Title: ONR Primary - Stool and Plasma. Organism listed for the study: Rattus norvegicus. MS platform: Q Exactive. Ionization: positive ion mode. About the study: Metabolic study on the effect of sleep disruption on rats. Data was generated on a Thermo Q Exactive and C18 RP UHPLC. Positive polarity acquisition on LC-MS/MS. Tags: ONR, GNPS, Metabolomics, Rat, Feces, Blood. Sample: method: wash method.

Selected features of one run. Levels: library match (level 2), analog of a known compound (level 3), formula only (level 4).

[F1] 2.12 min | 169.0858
58.066: 11.5
79.055: 6.3 C6H7+ (loss of C3H6O3)
81.071: 40.6 C6H9+ (loss of C3H4O3)
83.050: 5.7 C5H7O+ (loss of C4H6O2)
93.037: 14.3
95.050: 5.0 C6H7O+ (loss of C3H6O2)
95.086: 11.1 C7H11+ (loss of C2H2O3)
109.065: 100.0 C7H9O+ (loss of C2H4O2)
111.045: 15.1 C6H7O2+ (loss of C3H6O)
123.081: 70.8 C8H11O+ (loss of CH2O2)
123.117: 9.0
127.076: 9.7 C7H11O2+ (loss of C2H2O)
151.076: 5.7 C9H11O2+ (loss of H2O)
169.086: 27.4 precursor
Ion C9H13O3+, likely [M+H]+ of C9H12O3; structure open.
Chance of each structure for C9H12O3 [M+H]+: 3-methyl-2-(3-oxobutyl)-2H-furan-5-one, CC(=O)CCC1OC(=O)C=C1C, p=0.40 | 3,5-dimethyl-5-(2-oxopropyl)furan-2-one, CC(=O)CC1(C)C=C(C)C(=O)O1, p=0.10 | CC(=O)CCC1=C(C)COC1=O (in silico), p=0.05 | none of these, p=0.45

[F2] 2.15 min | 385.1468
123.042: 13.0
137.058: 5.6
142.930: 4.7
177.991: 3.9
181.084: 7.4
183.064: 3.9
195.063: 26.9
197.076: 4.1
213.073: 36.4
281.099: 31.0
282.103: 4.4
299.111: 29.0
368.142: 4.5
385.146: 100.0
No confident match or formula.

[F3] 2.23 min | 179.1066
58.066: 20.0
91.055: 17.0 C7H7+ (loss of C4H8O2)
95.086: 20.9 C7H11+ (loss of C4H4O2)
107.086: 15.6 C8H11+ (loss of C3H4O2)
119.049: 37.9 C8H7O+ (loss of C3H8O)
119.086: 23.5 C9H11+ (loss of C2H4O2)
121.101: 24.7 C9H13+ (loss of C2H2O2)
123.081: 18.0 C8H11O+ (loss of C3H4O)
133.101: 27.4 C10H13+ (loss of CH2O2)
137.096: 100.0 C9H13O+ (loss of C2H2O)
155.975: 19.5
161.096: 39.2 C11H13O+ (loss of H2O)
161.133: 21.1
179.107: 92.5 precursor
The ion is C11H15O2+. Likely class: Organooxygen compounds.

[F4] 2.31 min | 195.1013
57.071: 100.0 C4H9+
93.071: 3.2
95.086: 3.1
109.101: 4.5 C8H13+ (loss of C3H2O3)
111.044: 9.4 C6H7O2+ (loss of C5H8O)
113.964: 6.3
131.974: 4.5
135.044: 9.1 C8H7O2+ (loss of C3H8O)
138.066: 9.8
139.039: 32.3 C7H7O3+ (loss of C4H8)
151.075: 4.7 C9H11O2+ (loss of C2H4O)
195.102: 88.7 precursor
Ion C11H15O3+, likely [M+H]+ of C11H14O3; structure open.

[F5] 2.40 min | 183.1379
81.071: 14.0 C6H9+
95.086: 14.5 C7H11+ (loss of C4H8O2)
99.045: 100.0 C5H7O2+ (loss of C6H12)
107.086: 12.4 C8H11+ (loss of C3H8O2)
109.102: 9.9 C8H13+ (loss of C3H6O2)
113.060: 15.8 C6H9O2+ (loss of C5H10)
113.964: 8.5
118.967: 10.8
121.101: 8.3 C9H13+ (loss of C2H6O2)
123.081: 7.9 C8H11O+ (loss of C3H8O)
123.117: 15.7 C9H15+ (loss of C2H4O2)
127.076: 14.0 C7H11O2+ (loss of C4H8)
165.127: 12.7 C11H17O+ (loss of H2O)
183.138: 75.1 precursor
Ion C11H19O2+, likely [M+H]+ of C11H18O2; structure open.

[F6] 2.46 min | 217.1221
67.055: 7.6 C5H7+
95.050: 21.5 C6H7O+
107.050: 13.3 C7H7O+
133.065: 4.7 C9H9O+ (loss of C5H8O)
135.080: 15.4 C9H11O+ (loss of C5H6O)
147.080: 9.3 C10H11O+ (loss of C4H6O)
161.096: 29.3 C11H13O+ (loss of C3H4O)
161.133: 4.9 C12H17+ (loss of C2O2)
171.080: 8.1 C12H11O+ (loss of C2H6O)
175.111: 4.6 C12H15O+ (loss of C2H2O)
189.091: 22.5 C12H13O2+ (loss of C2H4)
189.128: 17.6 C13H17O+ (loss of CO)
199.112: 7.9 C14H15O+ (loss of H2O)
217.123: 100.0 precursor
The ion is C14H17O2+.

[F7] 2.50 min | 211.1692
57.071: 69.8 C4H9+
59.050: 31.3 C3H7O+
69.071: 16.2 C5H9+
85.029: 47.8 C4H5O2+
95.086: 18.2 C7H11+
97.065: 100.0 C6H9O+
99.045: 37.9 C5H7O2+
109.102: 20.5 C8H13+
111.081: 16.3 C7H11O+
115.112: 17.5 C7H15O+ (loss of C6H8O)
137.096: 23.5 C9H13O+ (loss of C4H10O)
155.107: 48.0 C9H15O2+ (loss of C4H8)
193.159: 22.5 C13H21O+ (loss of H2O)
211.169: 97.0 precursor
Ion C13H23O2+, likely [M+H]+ of C13H22O2; structure open. Likely class: Organooxygen compounds.

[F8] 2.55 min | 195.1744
57.071: 25.4 C4H9+
113.964: 8.6
131.974: 5.5
138.066: 4.7
139.112: 100.0 C9H15O+ (loss of C4H8)
140.115: 4.7
195.174: 53.2 precursor
Ion C13H23O+, likely [M+H]+ of C13H22O; structure open.

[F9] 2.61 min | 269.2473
69.071: 93.3 C5H9+
81.071: 26.0 C6H9+
83.086: 42.8 C6H11+
95.086: 50.4 C7H11+
107.086: 24.8 C8H11+
109.102: 100.0 C8H13+
111.117: 25.9 C8H15+
121.101: 29.2 C9H13+
123.117: 83.8 C9H15+
127.112: 33.8 C8H15O+
137.133: 42.3 C10H17+
149.133: 25.5
163.148: 25.1
191.179: 27.8 C14H23+ (loss of C3H10O2)
Ion C17H33O2+, likely [M+H]+ of C17H32O2; structure open.
Chance of each structure for C17H32O2 [M+H]+: CC(O)CC1C(C)(O)CCC2C(C)(C)CCCC21C, p=0.16 | none of these, p=0.84

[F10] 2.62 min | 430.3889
57.071: 3.8
71.086: 3.0
91.058: 7.5
311.294: 100.0 C20H39O2+
312.299: 11.9
430.389: 27.2 precursor
The ion is C25H52NO4+. Likely class: Fatty Acyls.
Chance of each structure for C25H52NO4 [M]+: bis(2-hydroxyethyl)-methyl-(2-octadecanoyloxyethyl)azanium, CCCCCCCCCCCCCCCCCC(=O)OCC[N+](C)(CCO)CCO, p=0.36 | none of these, p=0.64

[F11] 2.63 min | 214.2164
52.927: 4.1
57.071: 17.5 C4H9+
69.071: 5.4 C5H9+
71.086: 14.6 C5H11+
85.102: 8.3 C6H13+
149.940: 10.5
193.877: 5.1
214.217: 100.0 precursor
The ion is C13H28NO+.

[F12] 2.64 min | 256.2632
57.071: 6.0 C4H9+
60.082: 1.3
69.071: 1.4 C5H9+
71.086: 2.6 C5H11+
74.061: 2.3 C3H8NO+
81.070: 1.0 C6H9+
83.086: 1.6 C6H11+
88.076: 11.7 C4H10NO+
102.092: 6.2 C5H12NO+
116.107: 1.9 C6H14NO+
130.122: 1.1 C7H16NO+
144.138: 2.8 C8H18NO+
214.218: 1.0
256.263: 100.0 precursor
C16H33NO, seen as [M+H]+. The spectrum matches Palmitamide, C(CCCCCCCCCCC)CCCC(N)=O (MSI level 2). Shorthand FA 16:0 amide. Branching and double-bond position are not determined by this spectrum. Compound class: Lipids and lipid-like molecules > Fatty Acyls.

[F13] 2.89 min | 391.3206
51.070: 5.4
57.071: 100.0 C4H9+
81.113: 7.9
85.102: 8.6 C6H13+
136.960: 6.6
149.024: 17.5
162.859: 7.4
167.106: 8.6
177.092: 8.0 C11H13O2+
191.059: 7.5
195.101: 14.6
240.804: 6.7
293.211: 10.5 C18H29O3+ (loss of C7H14)
391.321: 96.7 precursor
The ion is C25H43O3+.
Chance of each structure for C25H42O3 [M+H]+: (3,5-ditert-butyl-4-hydroxyphenyl) undecanoate, CCCCCCCCCCC(=O)Oc1cc(C(C)(C)C)c(O)c(C(C)(C)C)c1, p=0.04 | (3,5-ditert-butyl-4-hydroxyphenyl) 9-methyldecanoate, CC(C)CCCCCCCC(=O)Oc1cc(C(C)(C)C)c(O)c(C(C)(C)C)c1, p=0.04 | (3,5-ditert-butyl-4-hydroxyphenyl) 2-methyldecanoate, CCCCCCCCC(C)C(=O)Oc1cc(C(C)(C)C)c(O)c(C(C)(C)C)c1, p=0.04 | none of these, p=0.88

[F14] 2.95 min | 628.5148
55.055: 13.0 C4H7+
69.071: 8.9 C5H9+
83.086: 31.8 C6H11+
100.113: 19.2 C6H14N+
118.123: 81.0 C6H16NO+
135.117: 9.2 C10H15+
144.102: 8.6 C7H14NO2+
153.128: 18.6 C10H17O+
171.139: 6.0 C10H19O2+
252.232: 30.0 C16H30NO+
270.243: 100.0 C16H32NO2+
271.246: 7.0
288.253: 11.4
440.372: 4.8
Ion C36H70NO7+, likely [M+H]+ of C36H69NO7; structure open.
Chance of each structure for C36H69NO7 [M+H]+: CCCCCCCC(O)CC(=O)OC(CCCCCCC)CC(=O)OC(CCCCCCC)CC(=O)NC(CO)CC(C)C (in silico), p=0.16 | none of these, p=0.84

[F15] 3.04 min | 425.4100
57.071: 4.3 C4H9+
142.123: 17.7 C8H16NO+
144.999: 3.2
169.170: 27.1 C10H21N2+
170.154: 100.0 C10H20NO+
171.157: 5.0
187.180: 26.2 C10H23N2O+
281.296: 21.7 C18H37N2+
282.279: 83.1
283.282: 8.2
299.307: 14.0 C18H39N2O+
309.327: 5.4 C20H41N2+
310.310: 9.3
425.412: 8.3 precursor
Ion C26H53N2O2+, likely [M+H]+ of C26H52N2O2; structure open.
Chance of each structure for C26H52N2O2 [M+H]+: CCCCCCCCCCCCCCCC(=O)NCCNC(=O)CCCCCCC (in silico), p=0.20 | none of these, p=0.80

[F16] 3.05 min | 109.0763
50.030: 1.3
52.936: 1.3
67.055: 5.2 C5H7+ (loss of CH2N2)
68.050: 2.5 C4H6N+ (loss of C2H3N)
81.071: 2.6
82.066: 3.8 C5H8N+ (loss of HCN)
87.005: 3.7
88.046: 1.6
89.995: 1.5
93.058: 1.8 C6H7N+•
109.076: 100.0 precursor
The ion is C6H9N2+.

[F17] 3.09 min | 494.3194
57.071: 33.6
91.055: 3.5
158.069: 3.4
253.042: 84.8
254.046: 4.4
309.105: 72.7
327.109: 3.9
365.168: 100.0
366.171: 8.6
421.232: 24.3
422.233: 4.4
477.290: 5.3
Unassigned.

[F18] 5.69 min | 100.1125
57.071: 53.8 C4H9+ (loss of C2H5N)
58.066: 48.5 C3H8N+ (loss of C3H6)
59.061: 34.6
60.045: 7.8
100.113: 100.0 precursor
Ion C6H14N+, likely [M+H]+ of C6H13N; structure open.

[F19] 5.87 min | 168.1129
59.061: 7.7 C2H7N2+
86.061: 19.0 C4H8NO+ (loss of C4H6N2)
109.076: 100.0 C6H9N2+ (loss of C2H5NO)
110.061: 10.0 C6H8NO+ (loss of C2H6N2)
125.071: 7.2 C6H9N2O+ (loss of C2H5N)
125.082: 15.4
125.091: 8.0
126.077: 13.2
126.086: 7.3
126.103: 14.6 C6H12N3+ (loss of C2H2O)
127.087: 15.2 C6H11N2O+ (loss of C2H3N)
150.103: 7.6 C8H12N3+ (loss of H2O)
151.087: 10.8 C8H11N2O+ (loss of NH3)
168.113: 52.6 precursor
Ion C8H14N3O+, likely [M+H]+ of C8H13N3O; structure open.

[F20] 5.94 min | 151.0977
68.943: 38.6
69.045: 17.0 C3H5N2+ (loss of C4H6N2)
88.005: 28.1
93.045: 56.0 C5H5N2+ (loss of C2H6N2)
97.010: 33.3
109.076: 36.8 C6H9N2+ (loss of CH2N2)
110.060: 15.3
110.072: 46.8 C5H8N3+ (loss of C2H3N)
111.021: 16.1
111.067: 18.8 C4H7N4+ (loss of C3H4)
124.087: 17.9 C6H10N3+ (loss of HCN)
134.071: 100.0 C7H8N3+ (loss of NH3)
141.959: 13.2
151.098: 69.1 precursor
The ion is C7H11N4+.
